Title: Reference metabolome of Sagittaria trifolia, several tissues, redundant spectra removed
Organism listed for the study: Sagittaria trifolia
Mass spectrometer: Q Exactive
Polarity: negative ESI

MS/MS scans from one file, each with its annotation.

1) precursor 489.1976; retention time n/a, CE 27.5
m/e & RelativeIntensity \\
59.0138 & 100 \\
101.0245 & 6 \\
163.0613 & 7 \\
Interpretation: C22H33O12-; most likely C22H34O12 as [M-H]-. No structure assigned.
Peaks:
163.0613 C6H11O5-
101.0245 C4H5O3-
59.0138 C2H3O2-

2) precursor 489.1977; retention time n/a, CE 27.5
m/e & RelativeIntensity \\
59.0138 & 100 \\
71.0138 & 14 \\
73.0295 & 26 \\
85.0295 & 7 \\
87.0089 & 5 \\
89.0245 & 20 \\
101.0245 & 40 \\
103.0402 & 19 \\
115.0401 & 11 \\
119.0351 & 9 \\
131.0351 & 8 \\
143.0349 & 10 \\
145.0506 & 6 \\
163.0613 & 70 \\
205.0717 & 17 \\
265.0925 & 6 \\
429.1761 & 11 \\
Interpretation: Composition C22H33O12-; not identified further. Likely class: Organooxygen compounds.
Peaks:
429.1761 C20H29O10- (C2H4O2 lost)
265.0925 C10H17O8-
205.0717 C8H13O6-
163.0613 C6H11O5-
145.0506 C6H9O4-
143.0349 C6H7O4-
131.0351 C5H7O4-
119.0351 C4H7O4-
115.0401 C5H7O3-
103.0402 C4H7O3-
101.0245 C4H5O3-
89.0245 C3H5O3-
87.0089 C3H3O3-
85.0295 C4H5O2-
73.0295 C3H5O2-
71.0138 C3H3O2-
59.0138 C2H3O2-

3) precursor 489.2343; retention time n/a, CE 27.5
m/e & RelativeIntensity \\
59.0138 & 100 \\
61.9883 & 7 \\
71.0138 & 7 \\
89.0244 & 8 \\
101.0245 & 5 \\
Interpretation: Composition C23H37O11-; not identified further.
Peaks:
101.0245 C4H5O3-
89.0244 C3H5O3-
71.0138 C3H3O2-
59.0138 C2H3O2-

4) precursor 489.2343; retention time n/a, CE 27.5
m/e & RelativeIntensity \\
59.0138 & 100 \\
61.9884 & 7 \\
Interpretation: Composition C23H37O11-; not identified further.
Peaks:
59.0138 C2H3O2-

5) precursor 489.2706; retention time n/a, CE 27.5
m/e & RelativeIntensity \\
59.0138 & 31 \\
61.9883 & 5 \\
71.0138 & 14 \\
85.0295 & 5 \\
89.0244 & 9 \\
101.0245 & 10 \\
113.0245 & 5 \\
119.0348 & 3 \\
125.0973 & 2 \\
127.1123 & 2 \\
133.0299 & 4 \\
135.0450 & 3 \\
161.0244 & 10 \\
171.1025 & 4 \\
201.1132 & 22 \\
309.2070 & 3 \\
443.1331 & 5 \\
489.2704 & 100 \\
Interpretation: Composition C24H41O10-; not identified further.
Peaks:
489.2704 precursor
309.2070 C18H29O4- (C6H12O6 lost)
201.1132 C10H17O4-
171.1025 C9H15O3-
161.0244 C9H5O3-
135.0450 C8H7O2-
133.0299 C8H5O2-
127.1123 C8H15O-
125.0973 C8H13O-
119.0348 C4H7O4-
113.0245 C5H5O3-
101.0245 C4H5O3-
89.0244 C3H5O3-
85.0295 C4H5O2-
71.0138 C3H3O2-
59.0138 C2H3O2-

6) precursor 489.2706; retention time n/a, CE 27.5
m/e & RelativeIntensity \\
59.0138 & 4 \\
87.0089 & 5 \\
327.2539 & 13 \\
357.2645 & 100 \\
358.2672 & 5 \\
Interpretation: Composition C24H41O10-; not identified further.
Peaks:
357.2645 C20H37O5- (C4H4O5 lost)
327.2539 C19H35O4- (C5H6O6 lost)
87.0089 C3H3O3-
59.0138 C2H3O2-

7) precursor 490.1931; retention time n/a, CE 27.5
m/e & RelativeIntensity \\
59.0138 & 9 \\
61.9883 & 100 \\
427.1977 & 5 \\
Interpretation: Formula only (level 4): ion C21H32NO12-; adduct uncertain.
Peaks:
59.0138 C2H3O2-

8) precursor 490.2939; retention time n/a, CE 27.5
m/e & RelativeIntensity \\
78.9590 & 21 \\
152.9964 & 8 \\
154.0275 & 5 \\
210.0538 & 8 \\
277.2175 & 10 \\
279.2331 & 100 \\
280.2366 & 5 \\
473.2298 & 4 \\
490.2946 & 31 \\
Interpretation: C24H45NO7P-; most likely C24H46NO7P as [M-H]-. No structure assigned.
Peaks:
490.2946 precursor
279.2331 C18H31O2-
277.2175 C18H29O2-
210.0538 C6H13NO5P-
154.0275 C3H9NO4P-
152.9964 C3H6O5P-
78.9590 O3P-
Chance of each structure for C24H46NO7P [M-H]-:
CCCCCC=CCC=CCCCCCCCC(=O)OCC(O)COP(=O)(O)OCCNC (in silico): 17%
CCCCCC=CCC=CCCCCCCCC(=O)NCCCOP(=O)(O)OCC(O)CO: 6%
CCCCCC=CCC=CCCCCCCCC(=O)OC(CO)COP(=O)(O)OCCNC (in silico): 3%
other: 74%

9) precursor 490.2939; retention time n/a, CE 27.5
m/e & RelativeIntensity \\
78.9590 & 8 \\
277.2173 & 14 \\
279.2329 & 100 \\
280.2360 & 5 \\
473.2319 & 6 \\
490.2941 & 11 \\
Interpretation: C24H45NO7P-; most likely C24H46NO7P as [M-H]-. No structure assigned. Likely class: Glycerophospholipids.
Peaks:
490.2941 precursor
279.2329 C18H31O2-
277.2173 C18H29O2-
78.9590 O3P-
Chance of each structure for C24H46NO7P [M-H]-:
CCCCCC=CCC=CCCCCCCCC(=O)OCC(O)COP(=O)(O)OCCNC (in silico): 17%
CCCCCC=CCC=CCCCCCCCC(=O)NCCCOP(=O)(O)OCC(O)CO: 6%
CCCCCC=CCC=CCCCCCCCC(=O)OC(CO)COP(=O)(O)OCCNC (in silico): 3%
other: 74%

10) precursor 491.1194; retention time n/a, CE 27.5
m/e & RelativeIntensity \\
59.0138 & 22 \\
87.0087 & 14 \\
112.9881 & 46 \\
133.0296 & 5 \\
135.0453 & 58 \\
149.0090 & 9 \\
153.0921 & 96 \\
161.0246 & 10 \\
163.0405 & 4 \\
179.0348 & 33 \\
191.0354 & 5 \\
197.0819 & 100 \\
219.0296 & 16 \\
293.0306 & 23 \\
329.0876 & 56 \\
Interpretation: Composition C23H23O12-; not identified further. Likely class: Carboxylic acids and derivatives.
Peaks:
329.0876 C14H17O9- (C9H6O3 lost)
293.0306 C13H9O8- (C10H14O4 lost)
219.0296 C11H7O5-
197.0819 C10H13O4-
191.0354 C10H7O4-
179.0348 C9H7O4-
163.0405 C9H7O3-
161.0246 C9H5O3-
153.0921 C9H13O2-
149.0090 C4H5O6-
135.0453 C8H7O2-
133.0296 C8H5O2-
112.9881 C4HO4-
87.0087 C3H3O3-
59.0138 C2H3O2-

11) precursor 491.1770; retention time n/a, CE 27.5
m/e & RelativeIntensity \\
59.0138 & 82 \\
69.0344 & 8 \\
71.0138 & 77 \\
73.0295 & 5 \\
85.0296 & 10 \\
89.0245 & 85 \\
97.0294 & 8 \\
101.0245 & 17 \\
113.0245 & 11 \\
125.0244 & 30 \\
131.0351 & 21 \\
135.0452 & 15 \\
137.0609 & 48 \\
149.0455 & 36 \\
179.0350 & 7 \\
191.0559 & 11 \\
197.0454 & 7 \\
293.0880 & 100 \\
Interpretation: Composition C21H31O13-; not identified further.
Peaks:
293.0880 C11H17O9- (C10H14O4 lost)
197.0454 C9H9O5-
191.0559 C7H11O6-
179.0350 C9H7O4-
149.0455 C5H9O5-
137.0609 C8H9O2-
135.0452 C8H7O2-
131.0351 C5H7O4-
125.0244 C6H5O3-
113.0245 C5H5O3-
101.0245 C4H5O3-
97.0294 C5H5O2-
89.0245 C3H5O3-
85.0296 C4H5O2-
73.0295 C3H5O2-
71.0138 C3H3O2-
69.0344 C4H5O-
59.0138 C2H3O2-

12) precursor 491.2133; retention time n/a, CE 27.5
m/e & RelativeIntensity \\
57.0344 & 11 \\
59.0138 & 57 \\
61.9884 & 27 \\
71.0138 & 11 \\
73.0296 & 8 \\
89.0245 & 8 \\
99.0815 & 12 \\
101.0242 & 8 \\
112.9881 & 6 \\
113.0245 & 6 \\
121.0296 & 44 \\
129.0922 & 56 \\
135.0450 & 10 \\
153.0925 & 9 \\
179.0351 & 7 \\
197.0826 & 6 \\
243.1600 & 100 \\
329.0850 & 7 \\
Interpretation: Composition C22H35O12-; not identified further.
Peaks:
243.1600 C13H23O4-
197.0826 C10H13O4-
179.0351 C9H7O4-
153.0925 C9H13O2-
135.0450 C8H7O2-
129.0922 C7H13O2-
121.0296 C7H5O2-
113.0245 C5H5O3-
112.9881 C4HO4-
101.0242 C4H5O3-
99.0815 C6H11O-
89.0245 C3H5O3-
73.0296 C3H5O2-
71.0138 C3H3O2-
59.0138 C2H3O2-
57.0344 C3H5O-

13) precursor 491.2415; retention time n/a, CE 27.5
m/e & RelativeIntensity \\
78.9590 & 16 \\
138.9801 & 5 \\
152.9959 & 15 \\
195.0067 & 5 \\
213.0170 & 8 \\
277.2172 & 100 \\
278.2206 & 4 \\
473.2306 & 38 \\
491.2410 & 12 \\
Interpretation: C23H40O9P-; most likely C23H41O9P as [M-H]-. No structure assigned.
Peaks:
491.2410 precursor
473.2306 C23H38O8P- (H2O lost)
277.2172 C18H29O2-
213.0170 C5H10O7P-
195.0067 C5H8O6P-
152.9959 C3H6O5P-
138.9801 C2H4O5P-
78.9590 O3P-

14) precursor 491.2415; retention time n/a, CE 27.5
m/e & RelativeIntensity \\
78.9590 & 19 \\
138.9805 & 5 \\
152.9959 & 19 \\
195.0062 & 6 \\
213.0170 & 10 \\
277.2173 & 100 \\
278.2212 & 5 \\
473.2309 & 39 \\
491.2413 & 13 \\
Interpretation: C23H40O9P-; most likely C23H41O9P as [M-H]-. No structure assigned. Likely class: Glycerophospholipids.
Peaks:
491.2413 precursor
473.2309 C23H38O8P- (H2O lost)
277.2173 C18H29O2-
213.0170 C5H10O7P-
195.0062 C5H8O6P-
152.9959 C3H6O5P-
138.9805 C2H4O5P-
78.9590 O3P-

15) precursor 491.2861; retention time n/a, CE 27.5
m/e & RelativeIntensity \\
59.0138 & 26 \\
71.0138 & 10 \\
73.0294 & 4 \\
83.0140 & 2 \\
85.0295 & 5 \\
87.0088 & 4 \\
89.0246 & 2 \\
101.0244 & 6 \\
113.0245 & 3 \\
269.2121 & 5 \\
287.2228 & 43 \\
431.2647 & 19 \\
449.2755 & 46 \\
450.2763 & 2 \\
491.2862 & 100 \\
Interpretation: Composition C24H43O10-; not identified further.
Peaks:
491.2862 precursor
449.2755 C22H41O9- (C2H2O lost)
431.2647 C22H39O8- (C2H4O2 lost)
287.2228 C16H31O4-
269.2121 C16H29O3-
113.0245 C5H5O3-
101.0244 C4H5O3-
89.0246 C3H5O3-
87.0088 C3H3O3-
85.0295 C4H5O2-
83.0140 C4H3O2-
73.0294 C3H5O2-
71.0138 C3H3O2-
59.0138 C2H3O2-

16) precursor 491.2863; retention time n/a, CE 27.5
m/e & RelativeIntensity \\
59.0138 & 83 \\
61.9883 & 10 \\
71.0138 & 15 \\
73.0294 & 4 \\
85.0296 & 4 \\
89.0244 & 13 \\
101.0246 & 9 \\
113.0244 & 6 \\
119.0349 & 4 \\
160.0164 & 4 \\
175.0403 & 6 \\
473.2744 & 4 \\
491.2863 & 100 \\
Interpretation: Composition C24H43O10-; not identified further. Likely class: Fatty Acyls.
Peaks:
491.2863 precursor
175.0403 C10H7O3-
119.0349 C4H7O4-
113.0244 C5H5O3-
101.0246 C4H5O3-
89.0244 C3H5O3-
85.0296 C4H5O2-
73.0294 C3H5O2-
71.0138 C3H3O2-
59.0138 C2H3O2-

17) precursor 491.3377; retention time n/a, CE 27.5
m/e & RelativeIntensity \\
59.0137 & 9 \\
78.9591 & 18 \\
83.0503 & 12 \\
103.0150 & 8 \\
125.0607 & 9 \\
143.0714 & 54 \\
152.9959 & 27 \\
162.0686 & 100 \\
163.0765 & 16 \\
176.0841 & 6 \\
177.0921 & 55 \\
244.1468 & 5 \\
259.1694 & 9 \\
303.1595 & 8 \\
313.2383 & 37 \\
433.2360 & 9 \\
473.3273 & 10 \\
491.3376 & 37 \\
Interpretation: Composition C29H47O6-; not identified further.
Peaks:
491.3376 precursor
473.3273 C29H45O5- (H2O lost)
313.2383 C18H33O4- (C11H14O2 lost)
177.0921 C11H13O2-
163.0765 C10H11O2-
162.0686 C10H10O2-•
143.0714 C7H11O3-
125.0607 C7H9O2-
83.0503 C5H7O-
59.0137 C2H3O2-

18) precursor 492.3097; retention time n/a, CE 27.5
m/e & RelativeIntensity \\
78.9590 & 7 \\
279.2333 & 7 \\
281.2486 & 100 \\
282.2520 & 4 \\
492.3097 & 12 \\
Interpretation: C24H47NO7P-; most likely C24H48NO7P as [M-H]-. No structure assigned.
Peaks:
492.3097 precursor
281.2486 C18H33O2-
279.2333 C18H31O2-
78.9590 O3P-
Chance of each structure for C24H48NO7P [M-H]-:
CCCCCCCCC=CCCCCCCCC(=O)OCC(O)COP(=O)(O)OCCNC (in silico): 12%
CCCCCCCCC=CCCCCCCCC(=O)OC(CO)COP(=O)(O)OCCNC (in silico): 4%
other: 84%

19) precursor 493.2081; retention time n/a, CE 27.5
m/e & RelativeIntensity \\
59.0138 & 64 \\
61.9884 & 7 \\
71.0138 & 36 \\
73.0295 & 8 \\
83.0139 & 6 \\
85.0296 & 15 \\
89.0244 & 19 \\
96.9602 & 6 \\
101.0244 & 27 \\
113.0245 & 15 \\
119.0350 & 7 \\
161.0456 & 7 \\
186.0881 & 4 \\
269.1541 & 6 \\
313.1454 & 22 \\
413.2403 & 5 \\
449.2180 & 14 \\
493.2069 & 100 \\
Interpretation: Composition C25H33O10-; not identified further.
Peaks:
493.2069 precursor
449.2180 C24H33O8- (CO2 lost)
313.1454 C19H21O4- (C6H12O6 lost)
269.1541 C18H21O2-
161.0456 C6H9O5-
119.0350 C4H7O4-
113.0245 C5H5O3-
101.0244 C4H5O3-
89.0244 C3H5O3-
85.0296 C4H5O2-
83.0139 C4H3O2-
73.0295 C3H5O2-
71.0138 C3H3O2-
59.0138 C2H3O2-

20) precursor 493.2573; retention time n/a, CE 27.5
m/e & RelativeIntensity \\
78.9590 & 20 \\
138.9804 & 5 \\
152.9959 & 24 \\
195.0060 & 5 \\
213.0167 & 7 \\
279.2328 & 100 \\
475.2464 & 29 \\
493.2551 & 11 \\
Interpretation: C23H42O9P-; most likely C23H43O9P as [M-H]-. No structure assigned.
Peaks:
493.2551 precursor
475.2464 C23H40O8P- (H2O lost)
279.2328 C18H31O2-
213.0167 C5H10O7P-
195.0060 C5H8O6P-
152.9959 C3H6O5P-
138.9804 C2H4O5P-
78.9590 O3P-
Chance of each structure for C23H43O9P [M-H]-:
CCCCCC=CCC=CCCCCCCCC(=O)OCC(O)COP(=O)(O)OCC(O)O (in silico): 14%
CCCCCC=CCC=CCCCCCCCC(=O)OC(C(O)CO)C(O)COP(=O)(O)O (in silico): 4%
other: 82%

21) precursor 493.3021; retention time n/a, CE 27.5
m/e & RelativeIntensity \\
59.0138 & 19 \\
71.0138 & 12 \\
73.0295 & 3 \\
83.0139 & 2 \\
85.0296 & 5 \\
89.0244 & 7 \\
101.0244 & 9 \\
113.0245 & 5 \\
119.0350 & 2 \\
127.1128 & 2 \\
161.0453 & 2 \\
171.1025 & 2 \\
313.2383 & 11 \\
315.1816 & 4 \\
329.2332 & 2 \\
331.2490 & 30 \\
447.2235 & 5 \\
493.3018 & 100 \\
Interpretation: C24H45O10-; most likely C24H46O10 as [M-H]-. No structure assigned.
Peaks:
493.3018 precursor
331.2490 C18H35O5- (C6H10O5 lost)
329.2332 C18H33O5- (C6H12O5 lost)
315.1816 C16H27O6- (C8H18O4 lost)
313.2383 C18H33O4- (C6H12O6 lost)
171.1025 C9H15O3-
161.0453 C6H9O5-
127.1128 C8H15O-
119.0350 C4H7O4-
113.0245 C5H5O3-
101.0244 C4H5O3-
89.0244 C3H5O3-
85.0296 C4H5O2-
83.0139 C4H3O2-
73.0295 C3H5O2-
71.0138 C3H3O2-
59.0138 C2H3O2-

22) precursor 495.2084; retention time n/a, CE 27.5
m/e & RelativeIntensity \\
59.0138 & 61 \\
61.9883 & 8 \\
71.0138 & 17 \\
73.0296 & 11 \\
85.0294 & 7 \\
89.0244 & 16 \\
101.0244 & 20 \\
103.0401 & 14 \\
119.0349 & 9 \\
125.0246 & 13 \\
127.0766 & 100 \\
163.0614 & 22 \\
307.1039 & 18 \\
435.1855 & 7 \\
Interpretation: Composition C21H35O13-; not identified further.
Peaks:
307.1039 C12H19O9- (C9H16O4 lost)
163.0614 C6H11O5-
127.0766 C7H11O2-
125.0246 C6H5O3-
119.0349 C4H7O4-
103.0401 C4H7O3-
101.0244 C4H5O3-
89.0244 C3H5O3-
85.0294 C4H5O2-
73.0296 C3H5O2-
71.0138 C3H3O2-
59.0138 C2H3O2-

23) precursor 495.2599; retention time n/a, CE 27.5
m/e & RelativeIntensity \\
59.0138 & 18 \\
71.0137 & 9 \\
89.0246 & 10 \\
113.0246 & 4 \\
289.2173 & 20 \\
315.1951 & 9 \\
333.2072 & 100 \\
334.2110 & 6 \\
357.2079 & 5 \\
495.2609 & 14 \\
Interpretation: C26H39O9-; most likely C26H40O9 as [M-H]-. No structure assigned. Likely class: Prenol lipids.
Peaks:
495.2609 precursor
357.2079 C22H29O4- (C4H10O5 lost)
333.2072 C20H29O4- (C6H10O5 lost)
289.2173 C19H29O2-
113.0246 C5H5O3-
89.0246 C3H5O3-
71.0137 C3H3O2-
59.0138 C2H3O2-

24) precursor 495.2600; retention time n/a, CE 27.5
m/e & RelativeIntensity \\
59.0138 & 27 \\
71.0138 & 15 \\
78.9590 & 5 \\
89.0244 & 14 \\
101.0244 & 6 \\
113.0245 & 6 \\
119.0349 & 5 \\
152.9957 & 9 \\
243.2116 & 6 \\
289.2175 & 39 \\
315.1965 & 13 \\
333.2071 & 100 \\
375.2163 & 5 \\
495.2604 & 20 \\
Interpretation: C26H39O9-; most likely C26H40O9 as [M-H]-. No structure assigned. Likely class: Prenol lipids.
Peaks:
495.2604 precursor
333.2071 C20H29O4- (C6H10O5 lost)
315.1965 C20H27O3- (C6H12O6 lost)
289.2175 C19H29O2-
243.2116 C18H27-
119.0349 C4H7O4-
113.0245 C5H5O3-
101.0244 C4H5O3-
89.0244 C3H5O3-
71.0138 C3H3O2-
59.0138 C2H3O2-

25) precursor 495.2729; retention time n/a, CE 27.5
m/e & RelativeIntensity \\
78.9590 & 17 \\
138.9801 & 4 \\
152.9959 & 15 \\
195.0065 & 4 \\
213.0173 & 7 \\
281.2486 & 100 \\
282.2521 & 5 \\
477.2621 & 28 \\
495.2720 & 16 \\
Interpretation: C23H44O9P-; most likely C23H45O9P as [M-H]-. No structure assigned. Likely class: Glycerophospholipids.
Peaks:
495.2720 precursor
477.2621 C23H42O8P- (H2O lost)
281.2486 C18H33O2-
213.0173 C5H10O7P-
195.0065 C5H8O6P-
152.9959 C3H6O5P-
138.9801 C2H4O5P-
78.9590 O3P-

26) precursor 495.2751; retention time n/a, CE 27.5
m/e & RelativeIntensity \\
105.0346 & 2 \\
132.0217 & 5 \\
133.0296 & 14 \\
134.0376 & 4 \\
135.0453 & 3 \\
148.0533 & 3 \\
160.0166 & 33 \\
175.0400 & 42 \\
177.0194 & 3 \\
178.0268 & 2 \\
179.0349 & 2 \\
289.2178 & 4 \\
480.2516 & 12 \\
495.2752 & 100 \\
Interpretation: C30H39O6-; most likely C30H40O6 as [M-H]-. No structure assigned. Likely class: Prenol lipids.
Peaks:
495.2752 precursor
480.2516 C29H36O6-•
289.2178 C19H29O2-
179.0349 C9H7O4-
177.0194 C9H5O4-
175.0400 C10H7O3-
135.0453 C8H7O2-
133.0296 C8H5O2-
105.0346 C7H5O-

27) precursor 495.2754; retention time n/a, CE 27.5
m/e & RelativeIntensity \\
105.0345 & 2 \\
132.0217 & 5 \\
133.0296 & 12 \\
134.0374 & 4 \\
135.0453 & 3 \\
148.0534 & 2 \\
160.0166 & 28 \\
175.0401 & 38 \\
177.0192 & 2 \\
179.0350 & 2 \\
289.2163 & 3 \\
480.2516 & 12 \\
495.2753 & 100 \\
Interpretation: C30H39O6-; most likely C30H40O6 as [M-H]-. No structure assigned. Likely class: Prenol lipids.
Peaks:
495.2753 precursor
480.2516 C29H36O6-•
179.0350 C9H7O4-
177.0192 C9H5O4-
175.0401 C10H7O3-
135.0453 C8H7O2-
133.0296 C8H5O2-
105.0345 C7H5O-

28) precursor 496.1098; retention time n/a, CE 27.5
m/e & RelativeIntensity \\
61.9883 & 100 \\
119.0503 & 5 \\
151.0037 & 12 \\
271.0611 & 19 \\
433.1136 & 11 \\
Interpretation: Precursor ion composition C21H22NO13-; no structure assigned.
Peaks:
271.0611 C15H11O5-
119.0503 C8H7O-

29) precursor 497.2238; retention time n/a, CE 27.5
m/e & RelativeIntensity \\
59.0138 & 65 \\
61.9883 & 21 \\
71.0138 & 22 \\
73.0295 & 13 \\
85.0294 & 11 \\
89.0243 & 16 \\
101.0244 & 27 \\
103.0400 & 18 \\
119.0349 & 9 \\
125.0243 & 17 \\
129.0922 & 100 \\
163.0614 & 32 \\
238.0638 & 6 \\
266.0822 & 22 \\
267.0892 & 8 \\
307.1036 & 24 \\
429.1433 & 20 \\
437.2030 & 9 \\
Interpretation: Composition C21H37O13-; not identified further.
Peaks:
437.2030 C19H33O11- (C2H4O2 lost)
307.1036 C12H19O9- (C9H18O4 lost)
163.0614 C6H11O5-
129.0922 C7H13O2-
125.0243 C6H5O3-
119.0349 C4H7O4-
103.0400 C4H7O3-
101.0244 C4H5O3-
89.0243 C3H5O3-
85.0294 C4H5O2-
73.0295 C3H5O2-
71.0138 C3H3O2-
59.0138 C2H3O2-
